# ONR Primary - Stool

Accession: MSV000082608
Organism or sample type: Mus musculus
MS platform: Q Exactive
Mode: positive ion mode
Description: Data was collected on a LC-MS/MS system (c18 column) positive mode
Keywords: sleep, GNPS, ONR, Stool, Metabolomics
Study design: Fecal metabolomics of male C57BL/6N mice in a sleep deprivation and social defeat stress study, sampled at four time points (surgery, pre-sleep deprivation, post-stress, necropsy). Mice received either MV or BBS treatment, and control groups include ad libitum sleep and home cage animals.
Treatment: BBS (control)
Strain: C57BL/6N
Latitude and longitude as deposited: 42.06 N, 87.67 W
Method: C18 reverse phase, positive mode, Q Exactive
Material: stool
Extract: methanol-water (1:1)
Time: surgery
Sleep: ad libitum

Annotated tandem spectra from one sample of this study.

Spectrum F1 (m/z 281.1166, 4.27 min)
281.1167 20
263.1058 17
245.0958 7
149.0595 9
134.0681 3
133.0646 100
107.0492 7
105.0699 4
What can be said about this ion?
The ion is C18H17O3+. Likely class: Furanoid lignans.
Structure candidates for C18H18O4 [M+H-H2O]+, most likely first: Enterolactone, O=C1OCC(Cc2cccc(O)c2)C1Cc1cccc(O)c1, p=0.30; none of these, p=0.70
Peaks: 105.0699 C8H9+; 107.0492 C7H7O+; 133.0646 C9H9O+; 149.0595 C9H9O2+; 245.0958 C18H13O+ (loss of 2 H2O); 263.1058 C18H15O2+ (loss of H2O); 281.1167 C18H17O3+ precursor

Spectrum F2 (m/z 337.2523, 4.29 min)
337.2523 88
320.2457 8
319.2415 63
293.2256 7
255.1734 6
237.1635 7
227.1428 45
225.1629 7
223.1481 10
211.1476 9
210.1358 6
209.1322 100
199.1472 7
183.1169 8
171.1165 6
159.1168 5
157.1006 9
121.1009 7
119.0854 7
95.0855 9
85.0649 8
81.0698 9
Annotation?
Tentative composition C24H33O+.
Peaks: 81.0698 C6H9+; 85.0649 C5H9O+; 95.0855 C7H11+; 119.0854 C9H11+; 121.1009 C9H13+; 157.1006 C12H13+; 159.1168 C12H15+; 171.1165 C13H15+; 183.1169 C14H15+; 199.1472 C15H19+; 209.1322 C16H17+; 211.1476 C16H19+; 223.1481 C17H19+; 225.1629 C17H21+; 227.1428 C16H19O+; 237.1635 C18H21+; 255.1734 C18H23O+ (loss of C6H10); 293.2256 C22H29+ (loss of C2H4O); 319.2415 C24H31+ (loss of H2O); 337.2523 C24H33O+ precursor

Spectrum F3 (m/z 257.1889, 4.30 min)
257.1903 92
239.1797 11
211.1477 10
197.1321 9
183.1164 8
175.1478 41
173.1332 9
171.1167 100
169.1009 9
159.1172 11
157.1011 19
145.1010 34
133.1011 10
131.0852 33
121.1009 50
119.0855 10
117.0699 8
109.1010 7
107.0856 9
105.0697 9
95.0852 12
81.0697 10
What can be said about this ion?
The ion is C18H25O+.
Peaks: 81.0697 C6H9+; 95.0852 C7H11+; 105.0697 C8H9+; 107.0856 C8H11+; 109.1010 C8H13+; 117.0699 C9H9+; 119.0855 C9H11+; 121.1009 C9H13+; 131.0852 C10H11+; 133.1011 C10H13+; 145.1010 C11H13+; 157.1011 C12H13+; 159.1172 C12H15+ (loss of C6H10O); 169.1009 C13H13+ (loss of C5H12O); 171.1167 C13H15+ (loss of C5H10O); 173.1332 C13H17+ (loss of C5H8O); 175.1478 C13H19+ (loss of C5H6O); 183.1164 C14H15+ (loss of C4H10O); 197.1321 C15H17+ (loss of C3H8O); 211.1477 C16H19+ (loss of C2H6O); 239.1797 C18H23+ (loss of H2O); 257.1903 C18H25O+ precursor

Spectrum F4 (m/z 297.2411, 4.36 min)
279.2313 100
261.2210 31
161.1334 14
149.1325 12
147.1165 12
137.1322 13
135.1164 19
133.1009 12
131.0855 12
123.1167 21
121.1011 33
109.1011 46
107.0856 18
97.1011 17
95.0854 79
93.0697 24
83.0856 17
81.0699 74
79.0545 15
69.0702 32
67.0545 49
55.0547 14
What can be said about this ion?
The ion is C18H33O3+.
Peaks: 55.0547 C4H7+; 67.0545 C5H7+; 69.0702 C5H9+; 79.0545 C6H7+; 81.0699 C6H9+; 83.0856 C6H11+; 93.0697 C7H9+; 95.0854 C7H11+; 97.1011 C7H13+; 107.0856 C8H11+; 109.1011 C8H13+; 121.1011 C9H13+; 123.1167 C9H15+; 131.0855 C10H11+; 133.1009 C10H13+; 135.1164 C10H15+; 137.1322 C10H17+; 147.1165 C11H15+; 149.1325 C11H17+; 261.2210 C18H29O+ (loss of 2 H2O); 279.2313 C18H31O2+ (loss of H2O)

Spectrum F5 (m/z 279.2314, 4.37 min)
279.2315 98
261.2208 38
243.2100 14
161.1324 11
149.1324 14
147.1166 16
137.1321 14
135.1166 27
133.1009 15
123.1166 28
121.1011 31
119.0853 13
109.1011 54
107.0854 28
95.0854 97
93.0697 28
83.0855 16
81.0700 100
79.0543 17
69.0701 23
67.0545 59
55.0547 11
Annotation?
The ion is C18H31O2+. Likely class: Fatty Acyls.
Peaks: 55.0547 C4H7+; 67.0545 C5H7+; 69.0701 C5H9+; 79.0543 C6H7+; 81.0700 C6H9+; 83.0855 C6H11+; 93.0697 C7H9+; 95.0854 C7H11+; 107.0854 C8H11+; 109.1011 C8H13+; 119.0853 C9H11+; 121.1011 C9H13+; 123.1166 C9H15+; 133.1009 C10H13+; 135.1166 C10H15+; 137.1321 C10H17+; 147.1166 C11H15+; 149.1324 C11H17+; 161.1324 C12H17+; 243.2100 C18H27+ (loss of 2 H2O); 261.2208 C18H29O+ (loss of H2O); 279.2315 C18H31O2+ precursor

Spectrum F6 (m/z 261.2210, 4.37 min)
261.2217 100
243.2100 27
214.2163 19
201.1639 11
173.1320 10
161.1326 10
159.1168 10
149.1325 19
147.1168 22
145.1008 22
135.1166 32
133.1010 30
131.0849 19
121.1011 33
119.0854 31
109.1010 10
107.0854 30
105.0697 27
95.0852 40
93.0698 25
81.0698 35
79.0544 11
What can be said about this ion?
The ion is C18H29O+.
Peaks: 79.0544 C6H7+; 81.0698 C6H9+; 93.0698 C7H9+; 95.0852 C7H11+; 105.0697 C8H9+; 107.0854 C8H11+; 109.1010 C8H13+; 119.0854 C9H11+; 121.1011 C9H13+; 131.0849 C10H11+; 133.1010 C10H13+; 135.1166 C10H15+; 145.1008 C11H13+; 147.1168 C11H15+; 149.1325 C11H17+; 159.1168 C12H15+; 161.1326 C12H17+; 173.1320 C13H17+ (loss of C5H12O); 201.1639 C15H21+ (loss of C3H8O); 243.2100 C18H27+ (loss of H2O); 261.2217 C18H29O+ precursor

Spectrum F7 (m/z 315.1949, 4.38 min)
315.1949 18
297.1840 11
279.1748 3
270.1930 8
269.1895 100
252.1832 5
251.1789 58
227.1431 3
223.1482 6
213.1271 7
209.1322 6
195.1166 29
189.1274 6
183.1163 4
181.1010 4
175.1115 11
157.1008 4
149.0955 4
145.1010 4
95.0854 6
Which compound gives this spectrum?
The ion is C20H27O3+. Likely class: Prenol lipids.
Peaks: 95.0854 C7H11+; 145.1010 C11H13+; 149.0955 C10H13O+; 157.1008 C12H13+; 175.1115 C12H15O+; 181.1010 C14H13+; 183.1163 C14H15+; 189.1274 C13H17O+; 195.1166 C15H15+; 209.1322 C16H17+; 213.1271 C15H17O+; 223.1482 C17H19+ (loss of C3H8O3); 251.1789 C19H23+ (loss of CH2O2 + H2O); 269.1895 C19H25O+ (loss of CH2O2); 297.1840 C20H25O2+ (loss of H2O); 315.1949 C20H27O3+ precursor

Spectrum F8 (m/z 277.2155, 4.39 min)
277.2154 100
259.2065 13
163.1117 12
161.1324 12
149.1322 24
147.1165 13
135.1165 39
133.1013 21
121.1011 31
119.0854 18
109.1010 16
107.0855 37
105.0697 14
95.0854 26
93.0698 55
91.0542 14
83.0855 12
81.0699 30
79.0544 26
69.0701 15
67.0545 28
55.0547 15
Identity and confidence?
The ion is C18H29O2+.
Peaks: 55.0547 C4H7+; 67.0545 C5H7+; 69.0701 C5H9+; 79.0544 C6H7+; 81.0699 C6H9+; 83.0855 C6H11+; 91.0542 C7H7+; 93.0698 C7H9+; 95.0854 C7H11+; 105.0697 C8H9+; 107.0855 C8H11+; 109.1010 C8H13+; 119.0854 C9H11+; 121.1011 C9H13+; 133.1013 C10H13+; 135.1165 C10H15+; 147.1165 C11H15+; 149.1322 C11H17+; 161.1324 C12H17+; 163.1117 C11H15O+; 259.2065 C18H27O+ (loss of H2O); 277.2154 C18H29O2+ precursor
